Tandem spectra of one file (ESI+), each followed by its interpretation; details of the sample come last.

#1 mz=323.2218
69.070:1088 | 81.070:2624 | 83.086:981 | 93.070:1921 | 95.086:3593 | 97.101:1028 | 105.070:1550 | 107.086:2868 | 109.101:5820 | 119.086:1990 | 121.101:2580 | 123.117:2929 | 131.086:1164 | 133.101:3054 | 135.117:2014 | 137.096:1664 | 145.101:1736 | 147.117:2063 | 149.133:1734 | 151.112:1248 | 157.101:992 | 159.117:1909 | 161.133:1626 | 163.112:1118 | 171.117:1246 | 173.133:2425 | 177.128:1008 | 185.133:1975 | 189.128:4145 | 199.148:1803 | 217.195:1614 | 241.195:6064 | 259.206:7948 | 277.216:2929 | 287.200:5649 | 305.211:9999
Fragments: 305.211 C19H29O3+, 259.206 C18H27O+, 241.195 C18H25+, 109.101 C8H13+. Ion C19H31O4+, likely [M+H]+ of C19H30O4; structure open. (p = 0.86). RT = 211 s

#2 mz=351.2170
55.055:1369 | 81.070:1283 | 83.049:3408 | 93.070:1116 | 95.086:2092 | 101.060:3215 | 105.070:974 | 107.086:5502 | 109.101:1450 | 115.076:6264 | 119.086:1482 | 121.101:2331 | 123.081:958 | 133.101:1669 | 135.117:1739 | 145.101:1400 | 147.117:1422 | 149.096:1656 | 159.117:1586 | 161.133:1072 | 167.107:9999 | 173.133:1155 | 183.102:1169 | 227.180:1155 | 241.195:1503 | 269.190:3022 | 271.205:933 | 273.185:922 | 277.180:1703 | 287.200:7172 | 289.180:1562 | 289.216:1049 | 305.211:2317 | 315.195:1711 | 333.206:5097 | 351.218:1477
Main product ions: 287.200 C19H27O2+, 167.107 C10H15O2+. The ion is C20H31O5+. (p = 1.00). RT = 209 s

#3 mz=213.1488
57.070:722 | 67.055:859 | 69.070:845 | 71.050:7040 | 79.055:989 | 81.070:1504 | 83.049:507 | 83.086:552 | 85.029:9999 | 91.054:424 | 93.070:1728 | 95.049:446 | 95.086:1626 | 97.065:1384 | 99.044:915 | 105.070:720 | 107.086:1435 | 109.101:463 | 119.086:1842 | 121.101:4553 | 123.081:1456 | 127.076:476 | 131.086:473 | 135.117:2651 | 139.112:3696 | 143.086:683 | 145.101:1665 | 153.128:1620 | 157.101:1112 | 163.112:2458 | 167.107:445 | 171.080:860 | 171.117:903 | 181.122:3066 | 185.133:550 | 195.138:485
Assigned ions: 181.122 C11H17O2+, 163.112 C11H15O+, 139.112 C9H15O+, 119.086 C9H11+, 85.029 C4H5O2+, 71.050 C4H7O+. The ion is C12H21O3+. (p = 1.00). RT = 209 s

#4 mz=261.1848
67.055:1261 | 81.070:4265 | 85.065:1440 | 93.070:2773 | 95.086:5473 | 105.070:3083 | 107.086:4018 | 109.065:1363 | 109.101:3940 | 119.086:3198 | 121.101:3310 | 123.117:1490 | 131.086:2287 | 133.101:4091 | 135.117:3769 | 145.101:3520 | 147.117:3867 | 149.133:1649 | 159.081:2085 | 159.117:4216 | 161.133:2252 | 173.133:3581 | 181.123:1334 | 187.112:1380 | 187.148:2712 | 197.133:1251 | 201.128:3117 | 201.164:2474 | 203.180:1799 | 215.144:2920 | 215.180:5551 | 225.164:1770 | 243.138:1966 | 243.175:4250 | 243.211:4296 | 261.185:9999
The ion is C17H25O2+. (p = 1.00). RT = 208 s

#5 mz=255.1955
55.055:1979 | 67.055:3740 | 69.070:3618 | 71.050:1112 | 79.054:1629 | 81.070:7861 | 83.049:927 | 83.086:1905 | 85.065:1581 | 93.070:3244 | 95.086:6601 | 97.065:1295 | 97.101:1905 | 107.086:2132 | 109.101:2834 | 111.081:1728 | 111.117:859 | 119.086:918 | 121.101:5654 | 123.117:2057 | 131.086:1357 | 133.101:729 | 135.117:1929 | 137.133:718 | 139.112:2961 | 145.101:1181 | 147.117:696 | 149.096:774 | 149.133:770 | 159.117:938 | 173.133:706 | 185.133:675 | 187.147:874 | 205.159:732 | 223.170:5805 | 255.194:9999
Unknown. RT = 208 s

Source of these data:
Source given for the study: environmental samples
MS platform: Q Exactive
Preparation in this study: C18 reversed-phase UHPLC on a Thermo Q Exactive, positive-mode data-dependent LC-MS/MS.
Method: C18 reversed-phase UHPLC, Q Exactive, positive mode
Title: EMP 500 Metabolomics
Tags: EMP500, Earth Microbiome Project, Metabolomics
